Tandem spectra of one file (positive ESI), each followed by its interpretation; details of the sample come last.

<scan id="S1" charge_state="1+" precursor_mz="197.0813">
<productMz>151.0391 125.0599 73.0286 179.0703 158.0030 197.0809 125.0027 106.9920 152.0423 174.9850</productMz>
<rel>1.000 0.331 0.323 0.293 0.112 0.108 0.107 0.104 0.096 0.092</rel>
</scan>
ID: Ion formula C10H13O4+; adduct and structure open. Class: Organooxygen compounds. Confidence 1.00. tR 129 s.
Fragment ions: 197.0809 precursor; 179.0703 C10H11O3+ (H2O lost); 151.0391 C8H7O3+ (C2H6O lost); 125.0599 C7H9O2+ (C3H4O2 lost); 73.0286 C3H5O2+

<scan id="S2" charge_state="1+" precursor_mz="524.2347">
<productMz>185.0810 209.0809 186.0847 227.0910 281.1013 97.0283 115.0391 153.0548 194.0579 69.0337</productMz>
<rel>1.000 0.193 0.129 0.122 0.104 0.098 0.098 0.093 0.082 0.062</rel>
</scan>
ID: Likely formula C22H34O13 ([M+NH4]+, ion C22H38NO13+). Confidence 0.97. tR 132 s.
Fragment ions: 281.1013 C14H17O6+; 227.0910 C11H15O5+; 209.0809 C11H13O4+; 185.0810 C9H13O4+; 153.0548 C8H9O3+; 115.0391 C5H7O3+; 97.0283 C5H5O2+; 69.0337 C4H5O+

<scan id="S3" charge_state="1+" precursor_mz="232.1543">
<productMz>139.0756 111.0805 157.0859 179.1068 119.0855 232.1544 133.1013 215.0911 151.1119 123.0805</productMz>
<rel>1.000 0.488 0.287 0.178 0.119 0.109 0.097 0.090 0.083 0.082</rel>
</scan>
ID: Ion formula C11H22NO4+; adduct and structure open. Confidence 1.00. tR 132 s.
Fragment ions: 232.1544 precursor; 179.1068 C11H15O2+ (2 H2O + NH3 lost); 157.0859 C8H13O3+ (C3H9NO lost); 151.1119 C10H15O+ (CH7NO3 lost); 139.0756 C8H11O2+ (C3H11NO2 lost); 133.1013 C10H13+ (CH9NO4 lost); 123.0805 C8H11O+; 119.0855 C9H11+; 111.0805 C7H11O+

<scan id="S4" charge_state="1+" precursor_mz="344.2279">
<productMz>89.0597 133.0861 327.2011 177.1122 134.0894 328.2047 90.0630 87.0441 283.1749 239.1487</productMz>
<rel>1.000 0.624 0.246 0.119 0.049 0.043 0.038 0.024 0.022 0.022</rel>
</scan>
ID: heptaethylene glycol, OCCOCCOCCOCCOCCOCCOCCO; C14H30O8, [M+NH4]+. No standard was run. Class: Organooxygen compounds. Confidence 0.96. tR 132 s.
Fragment ions: 327.2011 C14H31O8+ (NH3 lost); 177.1122 C8H17O4+ (*CCOCCOCCOCCO); 133.0861 C6H13O3+ (*CCOCCOCCO); 89.0597 C4H9O2+ (*CCOCCO)
Structure candidates for C14H30O8 [M+NH4]+, most likely first: 0.96 heptaethylene glycol, OCCOCCOCCOCCOCCOCCOCCO; 0.04 not listed

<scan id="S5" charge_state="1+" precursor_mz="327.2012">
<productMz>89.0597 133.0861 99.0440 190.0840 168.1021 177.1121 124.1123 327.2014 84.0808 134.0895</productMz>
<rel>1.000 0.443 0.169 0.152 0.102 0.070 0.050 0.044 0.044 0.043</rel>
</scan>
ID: heptaethylene glycol, OCCOCCOCCOCCOCCOCCOCCO; C14H30O8, [M+H]+. No standard was run. Class: Organooxygen compounds. Confidence 0.97. tR 134 s.
Fragment ions: 327.2014 precursor; 177.1121 C8H17O4+ (*CCOCCOCCOCCO); 133.0861 C6H13O3+ (*CCOCCOCCO); 99.0440 C5H7O2+; 89.0597 C4H9O2+ (*CCOCCO)
Structure candidates for C14H30O8 [M+H]+, most likely first: 0.97 heptaethylene glycol, OCCOCCOCCOCCOCCOCCOCCO; 0.03 not listed

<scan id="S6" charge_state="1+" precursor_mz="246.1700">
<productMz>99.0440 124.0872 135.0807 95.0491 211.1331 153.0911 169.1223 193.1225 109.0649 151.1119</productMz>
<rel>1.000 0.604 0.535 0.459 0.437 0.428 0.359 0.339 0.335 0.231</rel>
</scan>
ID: Likely formula C12H20O4 ([M+NH4]+, ion C12H24NO4+). Confidence 0.96. tR 134 s.
Fragment ions: 211.1331 C12H19O3+ (H2O + NH3 lost); 193.1225 C12H17O2+ (2 H2O + NH3 lost); 169.1223 C10H17O2+ (C2H7NO2 lost); 153.0911 C9H13O2+ (C3H11NO2 lost); 151.1119 C10H15O+ (C2H9NO3 lost); 135.0807 C9H11O+; 109.0649 C7H9O+; 99.0440 C5H7O2+; 95.0491 C6H7O+

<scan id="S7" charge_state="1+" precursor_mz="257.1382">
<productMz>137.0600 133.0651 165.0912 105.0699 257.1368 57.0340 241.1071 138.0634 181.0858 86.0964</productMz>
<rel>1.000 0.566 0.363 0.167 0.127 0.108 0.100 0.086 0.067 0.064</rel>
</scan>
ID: Likely formula C13H20O5 ([M+H]+, ion C13H21O5+). Confidence 0.94. tR 135 s.
Fragment ions: 257.1368 precursor; 241.1071 C12H17O5+ (CH4 lost); 181.0858 C10H13O3+ (C3H8O2 lost); 165.0912 C10H13O2+ (C3H8O3 lost); 137.0600 C8H9O2+; 133.0651 C9H9O+; 105.0699 C8H9+; 57.0340 C3H5O+
Structure candidates for C13H20O5 [M+H]+, most likely first: 0.17 2-[4-(3-Hydroxypropyl)-2-methoxyphenoxy]-1,3-propanediol, COc1cc(CCCO)ccc1OC(CO)CO; 0.83 not listed

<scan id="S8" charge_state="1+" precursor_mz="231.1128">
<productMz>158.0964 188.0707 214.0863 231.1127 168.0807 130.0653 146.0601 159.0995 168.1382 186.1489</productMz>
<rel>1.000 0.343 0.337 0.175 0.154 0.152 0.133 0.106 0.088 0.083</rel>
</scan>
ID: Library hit: Tetrahydroharman-3-carboxylic acid; C13H14N2O2; [M+H]+; CC1NC(C(=O)O)Cc2c1[nH]c1ccccc21. (Alkaloids and derivatives > Harmala alkaloids). tR 137 s.
Fragment ions: 231.1127 precursor; 214.0863 C13H12NO2+ (NH3 lost); 188.0707 C11H10NO2+ (C2H5N lost); 168.0807 C12H10N+ (CH5NO2 lost); 158.0964 C11H12N+ (C2H3NO2 lost); 146.0601 C9H8NO+ (C4H7NO lost); 130.0653 C9H8N+ indolylmethyl (quinolinium)

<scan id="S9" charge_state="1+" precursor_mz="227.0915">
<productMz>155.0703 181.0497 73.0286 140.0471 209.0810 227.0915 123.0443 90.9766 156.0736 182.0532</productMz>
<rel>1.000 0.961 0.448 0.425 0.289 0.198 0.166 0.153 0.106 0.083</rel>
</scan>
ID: Likely formula C11H14O5 ([M+H]+, ion C11H15O5+). Class: Organooxygen compounds. Confidence 0.99. tR 141 s.
Fragment ions: 227.0915 precursor; 209.0810 C11H13O4+ (H2O lost); 181.0497 C9H9O4+ (C2H6O lost); 155.0703 C8H11O3+ (C3H4O2 lost); 140.0471 C7H8O3+•; 123.0443 C7H7O2+; 73.0286 C3H5O2+
Structure candidates for C11H14O5 [M+H]+, most likely first: 0.44 COc1cc(C(=O)CCO)cc(OC)c1O; 0.03 COc1cc(C(=O)CCO)cc(CO)c1O; 0.53 not listed

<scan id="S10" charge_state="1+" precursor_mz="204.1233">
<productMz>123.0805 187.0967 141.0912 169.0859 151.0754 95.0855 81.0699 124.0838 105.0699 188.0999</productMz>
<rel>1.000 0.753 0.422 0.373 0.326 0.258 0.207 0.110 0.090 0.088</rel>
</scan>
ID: Ion formula C9H18NO4+; adduct and structure open. Confidence 1.00. tR 143 s.
Fragment ions: 187.0967 C9H15O4+ (NH3 lost); 169.0859 C9H13O3+ (H2O + NH3 lost); 151.0754 C9H11O2+ (2 H2O + NH3 lost); 141.0912 C8H13O2+ (CH5NO2 lost); 123.0805 C8H11O+ (CH7NO3 lost); 105.0699 C8H9+ (CH9NO4 lost); 95.0855 C7H11+; 81.0699 C6H9+

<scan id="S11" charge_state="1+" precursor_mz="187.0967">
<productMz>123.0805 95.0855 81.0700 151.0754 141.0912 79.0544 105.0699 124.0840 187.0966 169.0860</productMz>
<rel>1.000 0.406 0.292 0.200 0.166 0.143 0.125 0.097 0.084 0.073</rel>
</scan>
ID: Ion formula C9H15O4+; adduct and structure open. Confidence 1.00. tR 145 s.
Fragment ions: 187.0966 precursor; 169.0860 C9H13O3+ (H2O lost); 151.0754 C9H11O2+ (2 H2O lost); 141.0912 C8H13O2+ (CH2O2 lost); 123.0805 C8H11O+ (CH2O2 + H2O lost); 105.0699 C8H9+ (CH6O4 lost); 95.0855 C7H11+ (C2H4O4 lost); 81.0700 C6H9+; 79.0544 C6H7+

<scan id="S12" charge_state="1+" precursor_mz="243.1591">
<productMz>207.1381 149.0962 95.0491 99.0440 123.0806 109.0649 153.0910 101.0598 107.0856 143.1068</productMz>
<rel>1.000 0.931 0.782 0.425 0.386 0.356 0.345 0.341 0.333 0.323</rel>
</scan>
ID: Level 4: C13H22O4 | [M+H]+. tR 145 s.
Fragment ions: 207.1381 C13H19O2+ (2 H2O lost); 153.0910 C9H13O2+ (C4H10O2 lost); 149.0962 C10H13O+ (C3H10O3 lost); 143.1068 C8H15O2+; 123.0806 C8H11O+; 109.0649 C7H9O+; 107.0856 C8H11+; 101.0598 C5H9O2+; 99.0440 C5H7O2+; 95.0491 C6H7O+

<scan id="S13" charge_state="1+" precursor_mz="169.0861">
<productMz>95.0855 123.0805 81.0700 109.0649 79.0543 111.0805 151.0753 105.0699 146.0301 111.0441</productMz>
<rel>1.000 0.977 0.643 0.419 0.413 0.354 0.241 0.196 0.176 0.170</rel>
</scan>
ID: Ion formula C9H13O3+; adduct and structure open. Confidence 1.00. tR 147 s.
Fragment ions: 151.0753 C9H11O2+ (H2O lost); 123.0805 C8H11O+ (CH2O2 lost); 111.0805 C7H11O+ (C2H2O2 lost); 111.0441 C6H7O2+ (C3H6O lost); 109.0649 C7H9O+ (C2H4O2 lost); 105.0699 C8H9+ (CH2O2 + H2O lost); 95.0855 C7H11+ (C2H2O3 lost); 81.0700 C6H9+ (C3H4O3 lost); 79.0543 C6H7+ (C3H6O3 lost)

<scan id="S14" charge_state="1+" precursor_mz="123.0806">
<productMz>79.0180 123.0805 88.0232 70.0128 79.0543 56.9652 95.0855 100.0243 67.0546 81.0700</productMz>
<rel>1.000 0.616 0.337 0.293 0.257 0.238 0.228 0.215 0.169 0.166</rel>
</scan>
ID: Likely formula C8H10O ([M+H]+, ion C8H11O+). Confidence 0.97. tR 147 s.
Fragment ions: 123.0805 precursor; 95.0855 C7H11+ (CO lost); 81.0700 C6H9+ (C2H2O lost); 79.0543 C6H7+ (C2H4O lost); 79.0180 C5H3O+ (C3H8 lost); 67.0546 C5H7+ (C3H4O lost)

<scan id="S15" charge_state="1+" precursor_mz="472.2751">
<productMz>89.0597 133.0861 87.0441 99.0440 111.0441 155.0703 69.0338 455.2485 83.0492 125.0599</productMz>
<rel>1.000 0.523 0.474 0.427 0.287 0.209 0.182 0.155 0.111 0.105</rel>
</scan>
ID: Likely formula C20H38O11 ([M+NH4]+, ion C20H42NO11+). Confidence 0.97. tR 148 s.
Fragment ions: 455.2485 C20H39O11+ (NH3 lost); 155.0703 C8H11O3+; 133.0861 C6H13O3+; 125.0599 C7H9O2+; 111.0441 C6H7O2+; 99.0440 C5H7O2+; 89.0597 C4H9O2+; 87.0441 C4H7O2+; 83.0492 C5H7O+; 69.0338 C4H5O+
Structure candidates for C20H38O11 [M+NH4]+, most likely first: 0.12 OCCOCCOCCOCCOC1COC2C(OCCOCCOCCO)COC12 (in silico); 0.03 OCCOCCOCCOCCOC=COC=COCCOCCOCCOCCO (in silico); 0.85 not listed

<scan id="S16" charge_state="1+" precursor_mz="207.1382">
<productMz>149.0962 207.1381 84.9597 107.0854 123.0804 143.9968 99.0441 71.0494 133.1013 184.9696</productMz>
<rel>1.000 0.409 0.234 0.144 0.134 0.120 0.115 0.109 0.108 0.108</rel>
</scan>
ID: Ion formula C13H19O2+; adduct and structure open. Confidence 1.00. tR 149 s.
Fragment ions: 207.1381 precursor; 149.0962 C10H13O+ (C3H6O lost); 133.1013 C10H13+ (C3H6O2 lost); 123.0804 C8H11O+ (C5H8O lost); 107.0854 C8H11+; 99.0441 C5H7O2+; 71.0494 C4H7O+

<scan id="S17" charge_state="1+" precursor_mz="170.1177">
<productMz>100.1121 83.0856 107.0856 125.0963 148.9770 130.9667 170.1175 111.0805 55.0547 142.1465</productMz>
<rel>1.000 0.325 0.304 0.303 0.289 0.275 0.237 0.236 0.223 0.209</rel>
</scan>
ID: Ion formula C9H16NO2+; adduct and structure open. Confidence 1.00. tR 151 s.
Fragment ions: 170.1175 precursor; 125.0963 C8H13O+ (CH3NO lost); 111.0805 C7H11O+ (C2H5NO lost); 107.0856 C8H11+ (CH5NO2 lost); 100.1121 C6H14N+ (C3H2O2 lost); 83.0856 C6H11+ (C3H5NO2 lost); 55.0547 C4H7+

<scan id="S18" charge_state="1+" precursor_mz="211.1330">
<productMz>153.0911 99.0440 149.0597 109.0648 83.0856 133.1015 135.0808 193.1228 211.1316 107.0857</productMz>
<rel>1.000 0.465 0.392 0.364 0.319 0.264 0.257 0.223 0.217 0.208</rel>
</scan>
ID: Ion formula C12H19O3+; adduct and structure open. Confidence 1.00. tR 151 s.
Fragment ions: 211.1316 precursor; 193.1228 C12H17O2+ (H2O lost); 153.0911 C9H13O2+ (C3H6O lost); 149.0597 C9H9O2+ (C3H10O lost); 135.0808 C9H11O+ (C3H8O2 lost); 133.1015 C10H13+ (C2H6O3 lost); 109.0648 C7H9O+; 107.0857 C8H11+; 99.0440 C5H7O2+; 83.0856 C6H11+

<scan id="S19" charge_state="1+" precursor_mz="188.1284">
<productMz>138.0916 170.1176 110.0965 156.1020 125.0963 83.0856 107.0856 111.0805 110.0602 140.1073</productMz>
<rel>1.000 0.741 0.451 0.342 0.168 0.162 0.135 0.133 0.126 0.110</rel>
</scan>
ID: Likely formula C9H17NO3 ([M+H]+, ion C9H18NO3+). Confidence 0.96. tR 151 s.
Fragment ions: 170.1176 C9H16NO2+ (H2O lost); 156.1020 C8H14NO2+ (CH4O lost); 140.1073 C8H14NO+ (CH4O2 lost); 138.0916 C8H12NO+ (CH6O2 lost); 125.0963 C8H13O+ (CH5NO2 lost); 111.0805 C7H11O+ (C2H7NO2 lost); 110.0965 C7H12N+ (C2H6O3 lost); 110.0602 C6H8NO+ (C3H10O2 lost); 107.0856 C8H11+ (CH7NO3 lost); 83.0856 C6H11+

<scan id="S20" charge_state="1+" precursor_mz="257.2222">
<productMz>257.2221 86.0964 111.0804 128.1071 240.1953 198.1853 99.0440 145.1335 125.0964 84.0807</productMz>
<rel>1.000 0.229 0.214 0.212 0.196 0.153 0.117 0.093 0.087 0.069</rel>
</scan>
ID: Ion formula probably C14H29N2O2+. Confidence 0.61. tR 153 s.
Fragment ions: 257.2221 precursor; 240.1953 C14H26NO2+ (NH3 lost); 198.1853 C12H24NO+ (C2H5NO lost); 145.1335 C7H17N2O+; 128.1071 C7H14NO+; 125.0964 C8H13O+; 111.0804 C7H11O+; 99.0440 C5H7O2+; 86.0964 C5H12N+; 84.0807 C5H10N+

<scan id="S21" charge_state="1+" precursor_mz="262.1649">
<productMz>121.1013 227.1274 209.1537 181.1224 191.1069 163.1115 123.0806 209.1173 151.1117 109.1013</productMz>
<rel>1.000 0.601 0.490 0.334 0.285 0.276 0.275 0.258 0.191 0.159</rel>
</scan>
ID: Likely formula C12H20O5 ([M+NH4]+, ion C12H24NO5+). Confidence 0.98. tR 156 s.
Fragment ions: 227.1274 C12H19O4+ (H2O + NH3 lost); 209.1173 C12H17O3+ (2 H2O + NH3 lost); 191.1069 C12H15O2+ (H9NO3 lost); 181.1224 C11H17O2+ (CH7NO3 lost); 163.1115 C11H15O+ (CH9NO4 lost); 151.1117 C10H15O+; 123.0806 C8H11O+; 121.1013 C9H13+; 109.1013 C8H13+

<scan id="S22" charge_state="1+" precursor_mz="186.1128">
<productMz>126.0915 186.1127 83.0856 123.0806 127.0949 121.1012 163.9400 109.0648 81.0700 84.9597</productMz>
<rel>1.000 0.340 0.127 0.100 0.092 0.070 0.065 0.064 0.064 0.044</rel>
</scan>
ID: Ion formula C9H16NO3+; adduct and structure open. Confidence 0.99. tR 157 s.
Fragment ions: 186.1127 precursor; 126.0915 C7H12NO+ (C2H4O2 lost); 123.0806 C8H11O+ (CH5NO2 lost); 109.0648 C7H9O+ (C2H7NO2 lost); 83.0856 C6H11+; 81.0700 C6H9+

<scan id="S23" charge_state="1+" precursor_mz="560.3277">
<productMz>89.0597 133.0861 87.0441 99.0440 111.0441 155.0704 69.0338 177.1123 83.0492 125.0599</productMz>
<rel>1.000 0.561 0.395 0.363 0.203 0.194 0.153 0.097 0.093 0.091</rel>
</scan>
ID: Likely formula C24H46O13 ([M+NH4]+, ion C24H50NO13+). Confidence 0.98. tR 158 s.
Fragment ions: 177.1123 C8H17O4+; 155.0704 C8H11O3+; 133.0861 C6H13O3+; 125.0599 C7H9O2+; 111.0441 C6H7O2+; 99.0440 C5H7O2+; 89.0597 C4H9O2+; 87.0441 C4H7O2+; 83.0492 C5H7O+; 69.0338 C4H5O+

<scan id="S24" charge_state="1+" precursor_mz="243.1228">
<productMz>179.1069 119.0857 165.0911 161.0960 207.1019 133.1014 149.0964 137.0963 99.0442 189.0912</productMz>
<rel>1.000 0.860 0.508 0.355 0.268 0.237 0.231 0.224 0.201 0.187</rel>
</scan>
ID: Ion formula C12H19O5+; adduct and structure open. Confidence 1.00. tR 159 s.
Fragment ions: 207.1019 C12H15O3+ (2 H2O lost); 189.0912 C12H13O2+ (3 H2O lost); 179.1069 C11H15O2+ (CH2O2 + H2O lost); 165.0911 C10H13O2+ (C2H6O3 lost); 161.0960 C11H13O+ (CH6O4 lost); 149.0964 C10H13O+ (C2H6O4 lost); 137.0963 C9H13O+; 133.1014 C10H13+; 119.0857 C9H11+; 99.0442 C5H7O2+

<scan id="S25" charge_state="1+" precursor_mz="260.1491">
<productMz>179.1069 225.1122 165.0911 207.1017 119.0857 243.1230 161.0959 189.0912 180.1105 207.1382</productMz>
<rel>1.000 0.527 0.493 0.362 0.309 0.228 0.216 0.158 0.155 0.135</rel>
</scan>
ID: Likely formula C12H18O5 ([M+NH4]+, ion C12H22NO5+). Confidence 0.96. tR 159 s.
Fragment ions: 243.1230 C12H19O5+ (NH3 lost); 225.1122 C12H17O4+ (H2O + NH3 lost); 207.1017 C12H15O3+ (2 H2O + NH3 lost); 189.0912 C12H13O2+ (H9NO3 lost); 179.1069 C11H15O2+ (CH7NO3 lost); 165.0911 C10H13O2+ (C2H9NO3 lost); 161.0959 C11H13O+ (CH9NO4 lost); 119.0857 C9H11+

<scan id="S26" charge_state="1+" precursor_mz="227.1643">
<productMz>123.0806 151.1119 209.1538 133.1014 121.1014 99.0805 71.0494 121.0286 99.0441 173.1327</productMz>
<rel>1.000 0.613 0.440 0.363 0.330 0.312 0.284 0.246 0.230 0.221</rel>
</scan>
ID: Likely formula C13H22O3 ([M+H]+, ion C13H23O3+). Confidence 0.95. tR 160 s.
Fragment ions: 209.1538 C13H21O2+ (H2O lost); 173.1327 C13H17+ (3 H2O lost); 151.1119 C10H15O+ (C3H8O2 lost); 133.1014 C10H13+ (C3H10O3 lost); 123.0806 C8H11O+; 121.1014 C9H13+; 99.0805 C6H11O+; 99.0441 C5H7O2+; 71.0494 C4H7O+

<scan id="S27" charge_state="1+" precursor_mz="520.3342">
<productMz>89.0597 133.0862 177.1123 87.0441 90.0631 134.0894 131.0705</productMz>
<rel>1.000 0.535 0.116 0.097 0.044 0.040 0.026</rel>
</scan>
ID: [M+NH4]+ of undecaethylene glycol (C22H46O12); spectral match. OCCOCCOCCOCCOCCOCCOCCOCCOCCOCCOCCO. Compound class: Organic oxygen compounds / Organooxygen compounds. tR 160 s.
Fragment ions: 177.1123 C8H17O4+ (*CCOCCOCCOCCO); 133.0862 C6H13O3+ (*CCOCCOCCO); 131.0705 C6H11O3+; 89.0597 C4H9O2+ (*CCOCCO); 87.0441 C4H7O2+

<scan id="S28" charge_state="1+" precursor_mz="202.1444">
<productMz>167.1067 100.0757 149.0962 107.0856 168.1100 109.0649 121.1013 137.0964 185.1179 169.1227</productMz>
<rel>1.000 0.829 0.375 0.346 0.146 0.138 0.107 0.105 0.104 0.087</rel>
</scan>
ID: Ion formula C10H20NO3+; adduct and structure open. Confidence 0.99. tR 161 s.
Fragment ions: 185.1179 C10H17O3+ (NH3 lost); 167.1067 C10H15O2+ (H2O + NH3 lost); 149.0962 C10H13O+ (2 H2O + NH3 lost); 137.0964 C9H13O+ (CH7NO2 lost); 121.1013 C9H13+ (CH7NO3 lost); 109.0649 C7H9O+ (C3H11NO2 lost); 107.0856 C8H11+ (C2H9NO3 lost)

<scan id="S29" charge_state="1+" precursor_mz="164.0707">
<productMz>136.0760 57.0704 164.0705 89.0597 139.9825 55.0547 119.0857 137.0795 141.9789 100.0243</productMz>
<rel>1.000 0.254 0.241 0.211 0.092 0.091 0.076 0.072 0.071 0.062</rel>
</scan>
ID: Ion formula C9H10NO2+; adduct and structure open. Confidence 1.00. tR 163 s.
Fragment ions: 164.0705 precursor; 136.0760 C8H10NO+ (CO lost); 55.0547 C4H7+
Structure candidates for C9H11NO3 [M+H-H2O]+, most likely first: 0.15 Tyrosine, NC(Cc1ccc(O)cc1)C(=O)O; 0.85 not listed

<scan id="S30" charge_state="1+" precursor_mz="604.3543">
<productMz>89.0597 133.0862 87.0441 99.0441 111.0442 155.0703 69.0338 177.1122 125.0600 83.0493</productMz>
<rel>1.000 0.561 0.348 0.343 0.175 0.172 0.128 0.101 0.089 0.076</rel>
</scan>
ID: Likely formula C26H50O14 ([M+NH4]+, ion C26H54NO14+). Confidence 0.96. tR 163 s.
Fragment ions: 177.1122 C8H17O4+; 155.0703 C8H11O3+; 133.0862 C6H13O3+; 125.0600 C7H9O2+; 111.0442 C6H7O2+; 99.0441 C5H7O2+; 89.0597 C4H9O2+; 87.0441 C4H7O2+; 83.0493 C5H7O+; 69.0338 C4H5O+

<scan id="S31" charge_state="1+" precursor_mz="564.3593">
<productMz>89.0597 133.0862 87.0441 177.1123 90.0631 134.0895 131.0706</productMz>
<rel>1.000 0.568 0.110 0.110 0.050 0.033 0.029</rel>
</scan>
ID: [M+NH4]+, C24H50O13, OCCOCCOCCOCCOCCOCCOCCOCCOCCOCCOCCOCCO, dodecaethylene glycol [level 2]. Belongs to Organic oxygen compounds / Organooxygen compounds. tR 164 s.
Fragment ions: 177.1123 C8H17O4+ (*CCOCCOCCOCCO); 133.0862 C6H13O3+ (*CCOCCOCCO); 131.0706 C6H11O3+; 89.0597 C4H9O2+ (*CCOCCO); 87.0441 C4H7O2+

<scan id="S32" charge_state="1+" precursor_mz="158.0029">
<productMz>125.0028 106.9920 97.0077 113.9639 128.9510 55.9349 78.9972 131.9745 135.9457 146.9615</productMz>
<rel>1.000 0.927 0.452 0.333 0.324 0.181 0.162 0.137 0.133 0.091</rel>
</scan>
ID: Not annotated. tR 164 s.

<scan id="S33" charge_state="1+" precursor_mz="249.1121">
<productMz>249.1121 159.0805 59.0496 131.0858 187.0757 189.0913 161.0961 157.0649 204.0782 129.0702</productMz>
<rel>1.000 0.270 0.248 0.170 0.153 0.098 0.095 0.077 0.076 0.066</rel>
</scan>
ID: Ion formula C14H17O4+; adduct and structure open. Confidence 1.00. tR 165 s.
Fragment ions: 249.1121 precursor; 204.0782 C12H12O3+•; 189.0913 C12H13O2+ (C2H4O2 lost); 187.0757 C12H11O2+ (C2H6O2 lost); 161.0961 C11H13O+ (C3H4O3 lost); 159.0805 C11H11O+ (C3H6O3 lost); 157.0649 C11H9O+ (C3H8O3 lost); 131.0858 C10H11+; 129.0702 C10H9+; 59.0496 C3H7O+

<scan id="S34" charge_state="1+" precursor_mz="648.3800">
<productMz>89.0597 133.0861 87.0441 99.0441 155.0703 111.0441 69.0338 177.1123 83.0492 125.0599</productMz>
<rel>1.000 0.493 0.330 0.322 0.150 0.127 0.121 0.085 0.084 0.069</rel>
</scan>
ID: Likely formula C28H54O15 ([M+NH4]+, ion C28H58NO15+). Confidence 0.96. tR 166 s.
Fragment ions: 177.1123 C8H17O4+; 155.0703 C8H11O3+; 133.0861 C6H13O3+; 125.0599 C7H9O2+; 111.0441 C6H7O2+; 99.0441 C5H7O2+; 89.0597 C4H9O2+; 87.0441 C4H7O2+; 83.0492 C5H7O+; 69.0338 C4H5O+
Structure candidates for C28H54O15 [M+NH4]+, most likely first: 0.14 OCCOCCOCCOCCOCCOCCOC1COC2C(OCCOCCOCCOCCOCCO)COC12 (in silico); 0.86 not listed

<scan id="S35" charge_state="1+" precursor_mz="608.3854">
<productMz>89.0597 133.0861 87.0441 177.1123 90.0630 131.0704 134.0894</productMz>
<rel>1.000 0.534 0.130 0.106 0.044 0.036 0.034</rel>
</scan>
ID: Level 3: C26H54O14 | [M+NH4]+ | HO-PEG13-OH or isomer | OCCOCCOCCOCCOCCOCCOCCOCCOCCOCCOCCOCCOCCO. tR 168 s.
Fragment ions: 177.1123 C8H17O4+; 133.0861 C6H13O3+; 89.0597 C4H9O2+; 87.0441 C4H7O2+

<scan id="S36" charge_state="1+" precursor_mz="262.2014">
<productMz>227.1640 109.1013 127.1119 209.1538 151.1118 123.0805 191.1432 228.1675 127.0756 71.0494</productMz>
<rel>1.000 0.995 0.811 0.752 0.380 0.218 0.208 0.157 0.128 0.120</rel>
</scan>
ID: Likely formula C13H24O4 ([M+NH4]+, ion C13H28NO4+). Confidence 0.99. tR 169 s.
Fragment ions: 227.1640 C13H23O3+ (H2O + NH3 lost); 209.1538 C13H21O2+ (2 H2O + NH3 lost); 191.1432 C13H19O+ (H9NO3 lost); 151.1118 C10H15O+; 127.1119 C8H15O+; 127.0756 C7H11O2+; 123.0805 C8H11O+; 109.1013 C8H13+; 71.0494 C4H7O+
Structure candidates for C13H24O4 [M+NH4]+, most likely first: 0.11 CC(=O)CCC(O)C1(C)CCC(C(C)(C)O)O1; 0.89 not listed

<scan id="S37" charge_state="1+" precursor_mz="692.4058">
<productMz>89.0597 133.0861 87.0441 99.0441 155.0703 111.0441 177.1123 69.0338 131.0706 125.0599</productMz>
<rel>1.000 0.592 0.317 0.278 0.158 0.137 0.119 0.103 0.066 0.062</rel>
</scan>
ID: Likely formula C30H58O16 ([M+NH4]+, ion C30H62NO16+). Confidence 0.98. tR 170 s.
Fragment ions: 177.1123 C8H17O4+; 155.0703 C8H11O3+; 133.0861 C6H13O3+; 131.0706 C6H11O3+; 125.0599 C7H9O2+; 111.0441 C6H7O2+; 99.0441 C5H7O2+; 89.0597 C4H9O2+; 87.0441 C4H7O2+; 69.0338 C4H5O+

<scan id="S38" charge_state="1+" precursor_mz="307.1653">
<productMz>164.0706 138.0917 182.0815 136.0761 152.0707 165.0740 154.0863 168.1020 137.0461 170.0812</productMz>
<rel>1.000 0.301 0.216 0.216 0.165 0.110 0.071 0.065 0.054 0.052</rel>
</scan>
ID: Ion formula C16H23N2O4+; adduct and structure open. Confidence 0.99. tR 170 s.
Fragment ions: 182.0815 C9H12NO3+; 170.0812 C8H12NO3+; 168.1020 C9H14NO2+; 164.0706 C9H10NO2+; 154.0863 C8H12NO2+; 152.0707 C8H10NO2+; 138.0917 C8H12NO+; 136.0761 C8H10NO+

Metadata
Organism: Homo sapiens
MS platform: Q Exactive
Preparation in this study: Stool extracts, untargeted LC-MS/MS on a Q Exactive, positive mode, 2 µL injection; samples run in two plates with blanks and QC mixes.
Material: stool
Method: positive mode, Q Exactive
Clinical group: schizophrenia
Study: Schizophrenia and aging study
